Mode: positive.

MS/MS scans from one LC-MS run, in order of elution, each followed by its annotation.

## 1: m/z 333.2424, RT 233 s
315.2321 999 C21H31O2+
81.0336 844 C5H5O+
91.0542 832 C7H7+
121.0649 813 C8H9O+
289.1554 711
217.0860 580
71.0858 572 C5H11+
83.0857 529 C6H11+
95.0855 511 C7H11+
109.1013 508 C8H13+
81.0700 496 C6H9+
107.0856 469 C8H11+
242.2118 460
67.0546 429 C5H7+
301.1554 414
97.0650 405 C6H9O+
113.0600 392 C6H9O2+
127.1119 387 C8H15O+
-> Ion formula C21H33O3+; adduct and structure open. (p = 0.99)

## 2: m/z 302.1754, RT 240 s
302.1752 999 C18H24NO3+ precursor
123.0443 310 C7H7O2+
112.0759 230 C6H10NO+
86.0965 140 C5H12N+
179.1308 89 C11H17NO+•
84.0809 41 C5H10N+
243.1494 40
189.0915 32 C12H13O2+
149.0600 31 C9H9O2+
138.0917 30 C8H12NO+
217.0863 30 C13H13O3+
69.0702 27 C5H9+
124.0478 27
199.0759 26 C13H11O2+
180.1393 25 C11H18NO+
164.1072 22 C10H14NO+
171.0806 22 C12H11O+
175.0755 15 C11H11O2+
-> Likely formula C18H23NO3 ([M+H]+, ion C18H24NO3+). (p = 0.94).
Ranked candidates for C18H23NO3 [M+H]+: O=C(C=CC=CCCc1ccc(O)c(O)c1)N1CCCCC1 (in silico): 19%; not listed: 81%

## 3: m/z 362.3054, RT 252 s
362.3054 999 C23H40NO2+ precursor
91.0542 928 C7H7+
58.0656 364 C3H8N+
270.2428 340 C16H32NO2+
271.2462 68
92.0576 67
-> Ion formula C23H40NO2+; adduct and structure open. Likely class: Benzene and substituted derivatives. (p = 1.00)

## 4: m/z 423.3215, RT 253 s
101.0598 999 C5H9O2+
240.2321 681 C15H30NO+
114.0915 571 C6H12NO+
131.1182 448 C6H15N2O+
90.9766 349
405.3113 339 C24H41N2O3+
81.0699 312 C6H9+
257.1902 310
157.0968 299 C7H13N2O2+
115.0869 232 C5H11N2O+
95.0855 187 C7H11+
67.0546 178 C5H7+
131.0859 150 C10H11+
109.1014 148 C8H13+
229.1950 139 C17H25+
371.2579 136
145.1014 132 C11H13+
173.0964 132 C12H13O+
-> Likely formula C24H42N2O4 ([M+H]+, ion C24H43N2O4+). (p = 0.83)

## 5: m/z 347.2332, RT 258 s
347.2331 999 C20H31N2O3+ precursor
113.0599 230 C6H9O2+
91.0543 181 C7H7+
221.0921 139 C11H13N2O3+
218.0813 126 C12H12NO3+
149.0712 95 C8H9N2O+
192.0658 83 C10H10NO3+
256.2635 69
287.2115 62 C18H27N2O+
330.2066 55 C20H28NO3+
58.0656 54 C3H8N+
175.0868 40 C10H11N2O+
130.0654 37 C9H8N+
174.0554 29 C10H8NO2+
270.1852 26 C18H24NO+
136.0635 25 C7H8N2O+•
123.0555 23 C6H7N2O+
159.0679 23
-> Likely formula C20H30N2O3 ([M+H]+, ion C20H31N2O3+). (p = 0.84)

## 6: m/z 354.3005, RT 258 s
236.2373 999 C16H30N+
81.0701 318 C6H9+
67.0546 266 C5H7+
95.0856 252 C7H11+
135.1171 237 C10H15+
237.2408 187
121.1015 180 C9H13+
93.0699 145 C7H9+
336.2898 121 C21H38NO2+
109.1014 102 C8H13+
107.0857 96 C8H11+
149.1326 96 C11H17+
79.0544 85 C6H7+
83.0493 76 C5H7O+
71.0858 68 C5H11+
83.0857 61 C6H11+
69.0702 61 C5H9+
140.1439 55 C9H18N+
-> Likely formula C21H39NO3 ([M+H]+, ion C21H40NO3+). (p = 0.89)

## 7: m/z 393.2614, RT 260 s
393.2614 999 C21H38NaO5+ precursor
333.2404 130 C19H34NaO3+
149.0236 63
265.1411 35 C13H22NaO4+
150.0269 31
283.1518 30 C13H24NaO5+
334.2440 26
71.0858 12 C5H11+
281.1725 11 C14H26NaO4+
332.2275 11
253.1412 10 C12H22NaO4+
57.0704 9 C4H9+
263.1618 6 C14H24NaO3+
375.2519 6 C21H36NaO4+
167.0343 6
255.1557 6
118.0501 5
-> Likely formula C21H38O5 ([M+Na]+, ion C21H38NaO5+). Likely class: Fatty Acyls. (p = 0.97).
Ranked candidates for C21H38O5 [M+Na]+: 1,4r-diacetoxy-2r-hydroxy-n-heptadeca-16-ene, C=CCCCCCCCCCCCC(CC(O)COC(C)=O)OC(C)=O: 6%; [(2R,4R)-2-acetyloxy-1-hydroxyheptadec-16-en-4-yl] acetate, C=CCCCCCCCCCCCC(CC(CO)OC(C)=O)OC(C)=O: 5%; 1,2r-diacetoxy-4r-hydroxy-n-heptadeca-16-ene, C=CCCCCCCCCCCCC(O)CC(COC(C)=O)OC(C)=O: 5%; not listed: 84%

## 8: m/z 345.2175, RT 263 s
285.1958 999 C18H25N2O+
345.2174 950 C20H29N2O3+ precursor
284.2009 328 C19H26NO+
147.0556 306 C8H7N2O+
286.1996 213
146.0603 206 C9H8NO+
219.0766 169 C11H11N2O3+
206.0691 135 C10H10N2O3+•
207.0770 73 C10H11N2O3+
205.0611 72 C10H9N2O3+
161.0712 70 C9H9N2O+
172.0393 61 C10H6NO2+
216.0655 54 C12H10NO3+
91.0534 39
299.2115 35
184.0752 30
162.0542 29
201.0655 28
-> Likely formula C20H28N2O3 ([M+H]+, ion C20H29N2O3+). (p = 0.86)

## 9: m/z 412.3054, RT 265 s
294.2428 999 C18H32NO2+
295.2467 204
81.0701 155 C6H9+
95.0856 143 C7H11+
67.0546 117 C5H7+
135.1174 85 C10H15+
88.0396 81 C3H6NO2+
93.0701 79 C7H9+
121.1016 72 C9H13+
107.0858 68 C8H11+
69.0703 62 C5H9+
109.1015 60 C8H13+
149.1328 50 C11H17+
114.0553 47 C5H8NO2+
87.0442 35
118.0502 33
175.1490 31
81.0338 30
-> Likely formula C23H41NO5 ([M+H]+, ion C23H42NO5+). (p = 0.90)

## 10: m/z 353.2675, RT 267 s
353.2661 999 C21H37O4+ precursor
81.0700 79 C6H9+
81.0336 77 C5H5O+
95.0856 56 C7H11+
67.0546 51 C5H7+
236.2372 45
93.0699 40 C7H9+
105.0701 39 C8H9+
121.1015 38 C9H13+
233.1540 38
71.0858 36 C5H11+
107.0856 35 C8H11+
133.1014 33 C10H13+
317.2476 32
109.1014 31 C8H13+
135.1172 31 C10H15+
79.0545 30 C6H7+
121.0651 29
-> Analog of FA 18:3;O; mass difference +58.0419, +C3H6O. Ion C21H37O4+, neutral C21H36O4. Treat the relationship as a lead only.

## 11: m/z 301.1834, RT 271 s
283.1729 999 C16H27O2S+
169.1048 721 C10H17S+
301.1834 643 C16H29O3S+ precursor
199.0792 593 C10H15O2S+
137.0422 448 C8H9S+
95.0856 427 C7H11+
181.0684 410
81.0700 296 C6H9+
155.0526 282 C8H11OS+
265.1622 261 C16H25OS+
119.0859 259 C9H11+
155.0893 254 C9H15S+
105.0700 251 C8H9+
107.0856 246 C8H11+
221.1358 235
69.0702 231 C5H9+
91.0543 227 C7H7+
67.0546 220 C5H7+
-> The ion is best explained as C16H29O3S+.

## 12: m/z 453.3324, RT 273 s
141.0662 999 C6H9N2O2+
453.3323 569 C25H45N2O5+ precursor
393.3112 153 C23H41N2O3+
142.0695 68
394.3148 45
85.0285 42 C4H5O2+
-> Best ion formula, uncertain: C25H45N2O5+. Another ion of the same compound would help confirm this. (p = 0.56)

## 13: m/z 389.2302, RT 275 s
389.2300 999 C21H34NaO5+ precursor
149.0236 771 C8H5O3+
195.1385 282 C12H19O2+
329.2088 247 C19H30NaO3+
71.0858 159 C5H11+
81.0337 127 C5H5O+
81.0701 108 C6H9+
67.0546 103 C5H7+
57.0704 80 C4H9+
93.0700 80 C7H9+
133.1015 79 C10H13+
167.0343 78 C8H7O4+
95.0856 77 C7H11+
355.2634 77
196.1420 77
121.0650 74 C8H9O+
317.2475 71
121.1014 69 C9H13+
-> Likely formula C21H34O5 ([M+Na]+, ion C21H34NaO5+). (p = 0.97)

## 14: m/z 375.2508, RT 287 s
375.2508 999 C21H36NaO4+ precursor
315.2296 178 C19H32NaO2+
316.2330 44
83.0105 14 C2H4NaO2+
307.2243 11 C17H32NaO3+
90.9767 6
357.2397 5
135.1171 5
-> Likely formula C21H36O4 ([M+Na]+, ion C21H36NaO4+). (p = 0.97)

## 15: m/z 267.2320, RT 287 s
95.0856 999 C7H11+
81.0701 716 C6H9+
109.1014 675 C8H13+
135.1172 466 C10H15+
67.0546 435 C5H7+
149.1327 308 C11H17+
267.2320 269 C17H31O2+ precursor
83.0857 256 C6H11+
121.1015 255 C9H13+
123.1171 246 C9H15+
107.0857 243 C8H11+
71.0495 230 C4H7O+
93.0700 219 C7H9+
69.0703 189 C5H9+
97.1013 132 C7H13+
55.0547 122 C4H7+
79.0544 109 C6H7+
231.2110 91 C17H27+
-> Ion formula C17H31O2+; adduct and structure open. (p = 0.99)

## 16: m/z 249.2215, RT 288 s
81.0701 999 C6H9+
95.0856 978 C7H11+
67.0546 562 C5H7+
109.1014 537 C8H13+
249.2211 519 C17H29O+ precursor
135.1172 463 C10H15+
149.1329 294 C11H17+
93.0700 289 C7H9+
121.1014 283 C9H13+
107.0856 214 C8H11+
79.0544 210 C6H7+
123.1174 167 C9H15+
83.0859 144 C6H11+
231.2114 125 C17H27+
69.0704 122 C5H9+
147.1174 119 C11H15+
97.1015 112 C7H13+
55.0548 90 C4H7+
-> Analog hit: FA 16:1 | [M+H-H2O]+ | delta +12.0000 | +C. Ion formula C17H29O+. Treat the relationship as a lead only.

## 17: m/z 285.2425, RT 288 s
95.0856 999 C7H11+
81.0701 939 C6H9+
67.0546 696 C5H7+
93.0700 427 C7H9+
109.1014 410 C8H13+
107.0856 316 C8H11+
135.1170 289 C10H15+
79.0545 272 C6H7+
121.1013 249 C9H13+
83.0857 202 C6H11+
69.0702 181 C5H9+
149.1327 151 C11H17+
96.0890 141
123.1169 133 C9H15+
55.0548 116 C4H7+
71.0495 105 C4H7O+
80.9481 102
119.0859 101 C9H11+
-> Ion formula C17H33O3+; adduct and structure open. (p = 0.99)

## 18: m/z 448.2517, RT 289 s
132.0117 999 C4H6NO2S+
116.0708 329 C5H10NO2+
448.2516 222 C25H38NO4S+ precursor
91.0543 210 C7H7+
81.0701 193 C6H9+
93.0699 193 C7H9+
79.0544 178 C6H7+
131.0858 178 C10H11+
67.0546 175 C5H7+
86.0061 164 C3H4NS+
105.0701 161 C8H9+
145.1015 142 C11H13+
95.0857 140 C7H11+
192.0329 137 C6H10NO4S+
107.0857 137 C8H11+
119.0859 135 C9H11+
402.2469 126 C24H36NO2S+
388.2307 124 C23H34NO2S+
-> C25H38NO4S+ fits the precursor and fragments; [M+H]+ of C25H37NO4S. Structure not assigned.

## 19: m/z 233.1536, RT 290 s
81.0337 999 C5H5O+
233.1537 897 C15H21O2+ precursor
67.0546 480 C5H7+
79.0545 468 C6H7+
121.0650 452 C8H9O+
81.0701 362 C6H9+
93.0700 337 C7H9+
107.0493 298 C7H7O+
121.1014 290 C9H13+
83.0494 247 C5H7O+
95.0855 236 C7H11+
105.0700 197 C8H9+
91.0543 174 C7H7+
135.1172 173 C10H15+
107.0858 168 C8H11+
69.0339 150 C4H5O+
95.0493 139 C6H7O+
131.0860 139 C10H11+
-> Ion formula C15H21O2+; adduct and structure open. (p = 1.00)

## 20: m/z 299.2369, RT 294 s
95.0855 999 C7H11+
81.0700 962 C6H9+
67.0546 753 C5H7+
81.0337 502 C5H5O+
109.1013 407 C8H13+
121.1015 322 C9H13+
147.1170 319 C11H15+
123.1170 306 C9H15+
95.0492 270 C6H7O+
299.2368 269 C21H31O+ precursor
119.0856 265 C9H11+
135.1172 254 C10H15+
93.0700 235 C7H9+
105.0700 230 C8H9+
69.0702 222 C5H9+
133.1016 196 C10H13+
79.0545 188 C6H7+
91.0543 167 C7H7+
-> Ion formula C21H31O+; adduct and structure open. (p = 0.99)

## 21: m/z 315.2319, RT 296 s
71.0858 999 C5H11+
99.0805 716 C6H11O+
81.0336 290 C5H5O+
147.1171 252 C11H15+
91.0543 196 C7H7+
81.0700 140 C6H9+
95.0856 127 C7H11+
67.0545 124 C5H7+
83.0857 124 C6H11+
113.0598 114 C6H9O2+
315.2318 113 C21H31O2+ precursor
133.1015 112 C10H13+
93.0699 100 C7H9+
105.0700 91 C8H9+
145.1015 91 C11H13+
107.0493 88 C7H7O+
95.0492 82 C6H7O+
109.1014 78 C8H13+
-> Ion formula C21H31O2+; adduct and structure open. (p = 0.98)

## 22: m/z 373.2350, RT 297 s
373.2351 999 C21H34NaO4+ precursor
313.2138 301 C19H30NaO2+
357.2789 180
81.0701 110 C6H9+
95.0856 99 C7H11+
67.0546 71 C5H7+
109.1014 69 C8H13+
314.2170 66
121.1014 65 C9H13+
135.1171 62 C10H15+
147.1172 49 C11H15+
301.2527 40
93.0700 38 C7H9+
149.1326 38 C11H17+
339.2681 37
161.1327 37 C12H17+
175.1482 36 C13H19+
119.0855 36 C9H11+
-> Likely formula C21H34O4 ([M+Na]+, ion C21H34NaO4+). (p = 0.95)

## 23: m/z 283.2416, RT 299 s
283.2422 999 C21H31+ precursor
95.0856 324 C7H11+
171.1169 287 C13H15+
81.0700 266 C6H9+
69.0702 255 C5H9+
83.0857 249 C6H11+
121.1014 195 C9H13+
97.1013 187 C7H13+
145.1015 182 C11H13+
185.1327 182 C14H17+
109.1014 160 C8H13+
67.0546 155 C5H7+
157.1012 152 C12H13+
131.0860 149 C10H11+
199.1486 129 C15H19+
133.1015 129 C10H13+
107.0856 122 C8H11+
240.2683 120
-> Ion formula C21H31+; adduct and structure open. (p = 0.99)

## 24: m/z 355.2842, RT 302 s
81.0701 999 C6H9+
67.0546 881 C5H7+
135.1172 761 C10H15+
93.0700 745 C7H9+
95.0856 719 C7H11+
121.1014 604 C9H13+
71.0859 598 C5H11+
107.0856 579 C8H11+
133.1015 533 C10H13+
99.0806 466
109.1014 461 C8H13+
79.0544 378 C6H7+
149.1327 377 C11H17+
151.1120 348 C10H15O+
69.0703 344 C5H9+
97.0649 333 C6H9O+
91.0543 302 C7H7+
90.9767 302
-> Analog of FA 20:3;O2; mass difference +16.0313, +CH4. So [M+H]+ of C21H38O4. Treat the relationship as a lead only.

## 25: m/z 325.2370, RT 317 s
95.0856 999 C7H11+
81.0701 866 C6H9+
307.2270 764 C19H31O3+
67.0546 688 C5H7+
93.0700 524 C7H9+
109.1014 501 C8H13+
289.2162 423 C19H29O2+
165.1274 390 C11H17O+
107.0855 333 C8H11+
121.1012 332 C9H13+
69.0702 303 C5H9+
71.0858 274 C5H11+
135.1171 261 C10H15+
79.0544 260 C6H7+
109.0651 252 C7H9O+
181.1590 215 C12H21O+
119.0857 195 C9H11+
123.1171 187 C9H15+
-> Likely formula C19H32O4 ([M+H]+, ion C19H33O4+). (p = 0.73)

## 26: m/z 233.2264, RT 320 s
121.1014 999 C9H13+
233.2265 994 C17H29+ precursor
81.0700 831 C6H9+
95.0855 774 C7H11+
135.1171 658 C10H15+
67.0546 501 C5H7+
107.0855 357 C8H11+
93.0699 300 C7H9+
109.1014 281 C8H13+
79.0545 229 C6H7+
149.1327 216 C11H17+
96.9219 196
123.1171 174 C9H15+
69.0702 170 C5H9+
151.0327 138
124.0872 134
83.0856 125 C6H11+
57.0704 123 C4H9+
-> Ion formula C17H29+; adduct and structure open. (p = 1.00)

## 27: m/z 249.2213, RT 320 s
81.0701 999 C6H9+
95.0856 975 C7H11+
67.0546 603 C5H7+
109.1014 538 C8H13+
135.1170 446 C10H15+
121.1014 396 C9H13+
249.2213 395 C17H29O+ precursor
93.0700 391 C7H9+
107.0857 289 C8H11+
83.0857 289 C6H11+
149.1326 256 C11H17+
123.1170 208 C9H15+
79.0544 205 C6H7+
69.0702 182 C5H9+
71.0494 141 C4H7O+
233.2262 135
97.1013 130 C7H13+
59.0496 124 C3H7O+
-> Ion formula C17H29O+; adduct and structure open. (p = 1.00)

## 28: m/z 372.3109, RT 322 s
81.0337 999 C5H5O+
95.0855 673 C7H11+
83.0857 553 C6H11+
90.9767 519
81.0701 519 C6H9+
109.1014 425 C8H13+
121.1013 414 C9H13+
71.0858 379 C5H11+
193.1230 359 C12H17O2+
95.0492 358 C6H7O+
67.0546 316 C5H7+
131.0858 309 C10H11+
301.2524 308 C21H33O+
319.2635 283 C21H35O2+
69.0702 272 C5H9+
99.0805 263 C6H11O+
93.0699 247 C7H9+
133.1015 243 C10H13+
-> Ion formula C21H42NO4+; adduct and structure open. (p = 0.99)

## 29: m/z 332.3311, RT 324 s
332.3311 999 C23H42N+ precursor
91.0542 576 C7H7+
240.2686 295 C16H34N+
58.0656 199 C3H8N+
241.2718 48
92.0575 44
128.9536 36
95.0855 22
135.0443 22
71.0858 18
97.0649 16
81.0700 13
-> [M]+ of C23H42N: Benzyl-dimethyl-tetradecylammonium, CCCCCCCCCCCCCC[N+](C)(C)Cc1ccccc1, or an isomer much like it. Likely class: Benzene and substituted derivatives. (p = 0.95).
Ranked candidates for C23H42N [M]+: Benzyl-dimethyl-tetradecylammonium, CCCCCCCCCCCCCC[N+](C)(C)Cc1ccccc1: 95%; not listed: 5%
